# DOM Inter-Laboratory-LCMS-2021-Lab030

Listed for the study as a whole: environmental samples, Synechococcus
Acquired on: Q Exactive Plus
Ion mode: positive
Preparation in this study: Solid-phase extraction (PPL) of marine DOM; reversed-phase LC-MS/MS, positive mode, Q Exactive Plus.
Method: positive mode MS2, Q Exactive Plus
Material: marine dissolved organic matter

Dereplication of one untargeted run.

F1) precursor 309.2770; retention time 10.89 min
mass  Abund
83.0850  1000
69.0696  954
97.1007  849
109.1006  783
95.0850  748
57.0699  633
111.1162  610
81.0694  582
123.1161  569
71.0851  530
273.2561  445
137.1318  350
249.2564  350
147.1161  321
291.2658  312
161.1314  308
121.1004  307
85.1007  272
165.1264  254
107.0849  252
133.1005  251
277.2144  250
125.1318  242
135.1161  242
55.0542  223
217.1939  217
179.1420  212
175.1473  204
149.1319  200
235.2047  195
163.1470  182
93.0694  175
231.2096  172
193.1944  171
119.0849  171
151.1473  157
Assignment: Fragment formulas: 97.1007 C7H13+, 83.0850 C6H11+, 69.0696 C5H9+. Level 3: related to FA 18:2, with +C2H4 (+28.0313 Da). That gives C20H36O2 ([M+H]+). Reads as C2H4 more (chain two carbons longer, or two methyls). The scaffold is a hypothesis.

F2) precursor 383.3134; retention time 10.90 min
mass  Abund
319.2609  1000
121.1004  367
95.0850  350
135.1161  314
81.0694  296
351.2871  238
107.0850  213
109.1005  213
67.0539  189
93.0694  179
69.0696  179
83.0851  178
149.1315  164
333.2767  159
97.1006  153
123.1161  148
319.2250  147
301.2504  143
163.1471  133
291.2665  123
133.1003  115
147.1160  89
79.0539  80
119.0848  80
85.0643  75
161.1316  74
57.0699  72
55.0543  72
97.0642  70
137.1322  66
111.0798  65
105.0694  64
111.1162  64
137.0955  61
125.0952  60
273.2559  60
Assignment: Fragments: 351.2871 C22H39O3+, 135.1161 C10H15+, 121.1004 C9H13+, 107.0850 C8H11+, 95.0850 C7H11+, 81.0694 C6H9+. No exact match. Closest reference: FA 18:1;O methyl ester ([M+H-H2O]+ 295.2632), shifted by +88.0524 (+C4H8O2). That gives C23H43O4+. The link is tentative.

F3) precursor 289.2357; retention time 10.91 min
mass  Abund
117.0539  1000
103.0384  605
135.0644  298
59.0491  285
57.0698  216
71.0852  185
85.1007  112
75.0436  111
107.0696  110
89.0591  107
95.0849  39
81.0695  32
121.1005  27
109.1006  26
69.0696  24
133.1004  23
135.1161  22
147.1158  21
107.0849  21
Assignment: Likely formula C16H32O4 ([M+H]+, ion C16H33O4+).

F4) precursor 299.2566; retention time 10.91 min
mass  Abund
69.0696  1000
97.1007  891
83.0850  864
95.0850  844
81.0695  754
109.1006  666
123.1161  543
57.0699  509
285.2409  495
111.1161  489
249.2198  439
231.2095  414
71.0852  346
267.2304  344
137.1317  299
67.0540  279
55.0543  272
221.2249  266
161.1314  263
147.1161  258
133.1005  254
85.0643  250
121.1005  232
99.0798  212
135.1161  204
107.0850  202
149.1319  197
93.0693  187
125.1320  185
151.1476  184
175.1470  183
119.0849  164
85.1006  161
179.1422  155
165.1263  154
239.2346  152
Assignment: Fragment formulas: 109.1006 C8H13+, 97.1007 C7H13+, 95.0850 C7H11+, 83.0850 C6H11+, 81.0695 C6H9+, 69.0696 C5H9+. Level 3: related to the [M+H]+ ion of Methyl 12-hydroxyoctadecanoate, CCCCCCC(O)CCCCCCCCCCC(=O)OC, with -CH4 (-16.0313 Da). That gives C18H34O3 ([M+H]+). The link is tentative.

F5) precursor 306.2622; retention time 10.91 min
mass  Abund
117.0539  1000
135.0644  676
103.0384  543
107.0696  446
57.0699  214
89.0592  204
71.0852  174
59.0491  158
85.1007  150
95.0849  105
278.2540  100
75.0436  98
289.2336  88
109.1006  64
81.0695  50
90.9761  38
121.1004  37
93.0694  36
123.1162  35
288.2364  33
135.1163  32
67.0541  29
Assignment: Likely formula C16H32O4 ([M+NH4]+, ion C16H36NO4+).

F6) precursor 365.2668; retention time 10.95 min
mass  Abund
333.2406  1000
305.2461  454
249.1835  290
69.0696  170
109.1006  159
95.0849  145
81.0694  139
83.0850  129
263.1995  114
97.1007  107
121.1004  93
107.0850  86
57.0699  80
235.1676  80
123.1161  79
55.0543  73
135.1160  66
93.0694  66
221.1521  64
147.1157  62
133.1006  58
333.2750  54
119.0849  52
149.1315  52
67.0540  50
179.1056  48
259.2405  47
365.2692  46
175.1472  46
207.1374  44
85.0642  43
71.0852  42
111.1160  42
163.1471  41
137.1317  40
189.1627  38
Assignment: Main product ions: 333.2406 C21H33O3+, 305.2461 C20H33O2+. Ion formula C22H37O4+; adduct and structure open.

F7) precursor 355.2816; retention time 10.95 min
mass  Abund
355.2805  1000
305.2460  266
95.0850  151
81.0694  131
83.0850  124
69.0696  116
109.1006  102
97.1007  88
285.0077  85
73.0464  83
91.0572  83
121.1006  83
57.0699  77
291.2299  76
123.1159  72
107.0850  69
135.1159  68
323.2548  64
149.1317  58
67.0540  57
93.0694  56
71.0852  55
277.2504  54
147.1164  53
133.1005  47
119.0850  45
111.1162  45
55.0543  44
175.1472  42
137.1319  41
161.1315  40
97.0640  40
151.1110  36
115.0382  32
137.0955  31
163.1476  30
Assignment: Fragments: 305.2460 C20H33O2+, 95.0850 C7H11+. Likely formula C21H38O4 ([M+H]+, ion C21H39O4+).

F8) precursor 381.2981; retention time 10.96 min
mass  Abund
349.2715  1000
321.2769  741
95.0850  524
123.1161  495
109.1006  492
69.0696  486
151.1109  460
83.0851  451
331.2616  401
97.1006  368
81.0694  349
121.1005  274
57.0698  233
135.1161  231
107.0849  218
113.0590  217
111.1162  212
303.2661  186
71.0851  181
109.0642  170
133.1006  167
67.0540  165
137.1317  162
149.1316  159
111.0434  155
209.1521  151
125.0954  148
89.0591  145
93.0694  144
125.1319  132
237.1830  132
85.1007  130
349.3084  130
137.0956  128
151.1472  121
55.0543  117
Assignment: Ion formula C23H41O4+; adduct and structure open.

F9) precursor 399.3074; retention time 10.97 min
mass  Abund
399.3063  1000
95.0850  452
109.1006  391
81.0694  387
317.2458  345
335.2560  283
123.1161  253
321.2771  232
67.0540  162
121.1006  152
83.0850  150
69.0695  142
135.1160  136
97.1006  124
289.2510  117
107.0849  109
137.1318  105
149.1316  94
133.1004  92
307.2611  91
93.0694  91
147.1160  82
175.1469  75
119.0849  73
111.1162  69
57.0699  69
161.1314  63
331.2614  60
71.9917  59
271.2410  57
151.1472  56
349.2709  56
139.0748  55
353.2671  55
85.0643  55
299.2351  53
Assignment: Fragment formulas: 335.2560 C21H35O3+, 317.2458 C21H33O2+, 123.1161 C9H15+, 109.1006 C8H13+, 95.0850 C7H11+, 81.0694 C6H9+. Likely formula C23H42O5 ([M+H]+, ion C23H43O5+).

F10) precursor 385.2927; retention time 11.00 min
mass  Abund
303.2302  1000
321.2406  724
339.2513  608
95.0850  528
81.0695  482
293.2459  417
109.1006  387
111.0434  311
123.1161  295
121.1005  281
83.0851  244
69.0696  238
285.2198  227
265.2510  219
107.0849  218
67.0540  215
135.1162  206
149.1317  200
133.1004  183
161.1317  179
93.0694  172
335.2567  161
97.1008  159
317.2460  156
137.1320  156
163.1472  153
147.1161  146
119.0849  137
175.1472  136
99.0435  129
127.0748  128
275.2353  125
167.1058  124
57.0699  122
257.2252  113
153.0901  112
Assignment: Ion formula C22H41O5+; adduct and structure open.

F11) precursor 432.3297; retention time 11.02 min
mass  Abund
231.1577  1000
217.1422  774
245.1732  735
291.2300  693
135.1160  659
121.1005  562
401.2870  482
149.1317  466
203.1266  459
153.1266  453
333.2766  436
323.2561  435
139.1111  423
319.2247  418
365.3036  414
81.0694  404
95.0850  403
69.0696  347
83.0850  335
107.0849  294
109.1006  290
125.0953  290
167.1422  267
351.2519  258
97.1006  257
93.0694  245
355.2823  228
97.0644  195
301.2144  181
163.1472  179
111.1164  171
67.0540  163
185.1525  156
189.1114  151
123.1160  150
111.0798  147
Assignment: Assigned ions: 231.1577 C12H23O4+, 217.1422 C11H21O4+. Likely formula C23H42O6 ([M+NH4]+, ion C23H46NO6+).

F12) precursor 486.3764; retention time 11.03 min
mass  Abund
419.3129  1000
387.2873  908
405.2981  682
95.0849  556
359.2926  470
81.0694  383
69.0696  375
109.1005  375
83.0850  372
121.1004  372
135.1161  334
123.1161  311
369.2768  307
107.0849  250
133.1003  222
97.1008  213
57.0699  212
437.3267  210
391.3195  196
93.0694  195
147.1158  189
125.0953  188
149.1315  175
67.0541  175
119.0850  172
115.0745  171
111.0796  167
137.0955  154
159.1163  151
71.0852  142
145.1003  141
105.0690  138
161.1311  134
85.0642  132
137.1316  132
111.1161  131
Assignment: Main product ions: 419.3129 C26H43O4+, 405.2981 C25H41O4+, 387.2873 C25H39O3+, 95.0849 C7H11+. Likely formula C27H48O6 ([M+NH4]+, ion C27H52NO6+).

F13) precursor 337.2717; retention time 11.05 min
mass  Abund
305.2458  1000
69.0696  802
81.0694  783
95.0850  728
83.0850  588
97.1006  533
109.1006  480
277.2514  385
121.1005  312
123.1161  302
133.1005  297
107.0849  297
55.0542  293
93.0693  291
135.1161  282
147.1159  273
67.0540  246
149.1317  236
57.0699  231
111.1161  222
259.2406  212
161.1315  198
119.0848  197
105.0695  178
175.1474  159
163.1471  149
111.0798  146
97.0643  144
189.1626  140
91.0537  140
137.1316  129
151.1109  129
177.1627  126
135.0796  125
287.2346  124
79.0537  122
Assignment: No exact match. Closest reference: FA 18:1;O methyl ester ([M+H-H2O]+ 295.2632), shifted by +42.0106 (+C2H2O). That gives C21H37O3+. Reads as an acetyl group added. The formula is firmer than the structure.

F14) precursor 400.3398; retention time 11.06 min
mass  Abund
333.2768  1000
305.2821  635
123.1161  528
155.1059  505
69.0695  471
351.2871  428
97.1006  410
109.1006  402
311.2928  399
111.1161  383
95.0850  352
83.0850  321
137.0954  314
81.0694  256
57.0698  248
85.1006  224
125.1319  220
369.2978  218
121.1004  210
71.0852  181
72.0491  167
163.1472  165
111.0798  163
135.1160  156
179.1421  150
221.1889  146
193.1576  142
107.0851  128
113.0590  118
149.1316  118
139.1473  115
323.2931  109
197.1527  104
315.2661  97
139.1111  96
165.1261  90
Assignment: Ion formula C23H46NO4+; adduct and structure open.

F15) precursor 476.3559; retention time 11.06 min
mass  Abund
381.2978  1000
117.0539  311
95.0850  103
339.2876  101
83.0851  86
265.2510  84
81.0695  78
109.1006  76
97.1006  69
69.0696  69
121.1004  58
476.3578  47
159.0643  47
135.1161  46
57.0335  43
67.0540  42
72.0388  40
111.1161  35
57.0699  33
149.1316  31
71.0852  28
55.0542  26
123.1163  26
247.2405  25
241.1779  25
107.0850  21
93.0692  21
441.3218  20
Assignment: Fragment formulas: 381.2978 C23H41O4+, 117.0539 C5H9O3+. Likely formula C25H46O7 ([M+NH4]+, ion C25H50NO7+).
Candidates for C25H46O7 [M+NH4]+, with the chance of each: CCCCCCCCCCCCCCCC(CC(=O)OC(CO)COC(C)=O)OC(C)=O (0.09) | none of these (0.91)

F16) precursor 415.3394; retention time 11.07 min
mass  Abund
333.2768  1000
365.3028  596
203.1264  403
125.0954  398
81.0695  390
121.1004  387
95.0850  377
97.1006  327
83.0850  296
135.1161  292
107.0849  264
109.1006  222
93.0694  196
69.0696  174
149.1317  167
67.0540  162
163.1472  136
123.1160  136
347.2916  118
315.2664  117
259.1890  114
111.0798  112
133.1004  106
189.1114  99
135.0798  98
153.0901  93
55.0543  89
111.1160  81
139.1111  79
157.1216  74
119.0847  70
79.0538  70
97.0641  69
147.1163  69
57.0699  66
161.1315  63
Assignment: Fragments: 365.3028 C23H41O3+, 333.2768 C22H37O2+. Likely formula C24H46O5 ([M+H]+, ion C24H47O5+).

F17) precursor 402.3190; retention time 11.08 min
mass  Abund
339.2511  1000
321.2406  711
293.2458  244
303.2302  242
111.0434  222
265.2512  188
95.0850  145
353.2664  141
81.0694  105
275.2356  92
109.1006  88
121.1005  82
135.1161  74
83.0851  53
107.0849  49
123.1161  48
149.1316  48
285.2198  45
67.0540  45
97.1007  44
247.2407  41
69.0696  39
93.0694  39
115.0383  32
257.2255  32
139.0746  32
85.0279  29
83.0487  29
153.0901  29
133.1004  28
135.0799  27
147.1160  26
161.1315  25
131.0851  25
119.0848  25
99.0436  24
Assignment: Likely formula C22H40O5 ([M+NH4]+, ion C22H44NO5+).

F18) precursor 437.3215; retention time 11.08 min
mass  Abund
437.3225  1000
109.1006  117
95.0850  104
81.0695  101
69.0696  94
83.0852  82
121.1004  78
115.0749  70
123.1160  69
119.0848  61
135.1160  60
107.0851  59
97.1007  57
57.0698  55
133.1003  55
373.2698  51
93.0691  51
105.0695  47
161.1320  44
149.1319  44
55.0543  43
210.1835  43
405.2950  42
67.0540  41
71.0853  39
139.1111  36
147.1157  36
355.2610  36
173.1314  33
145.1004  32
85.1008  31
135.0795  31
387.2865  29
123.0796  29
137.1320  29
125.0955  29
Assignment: Likely formula C24H46O5 ([M+Na]+, ion C24H46NaO5+). This ion alone may not settle the call.
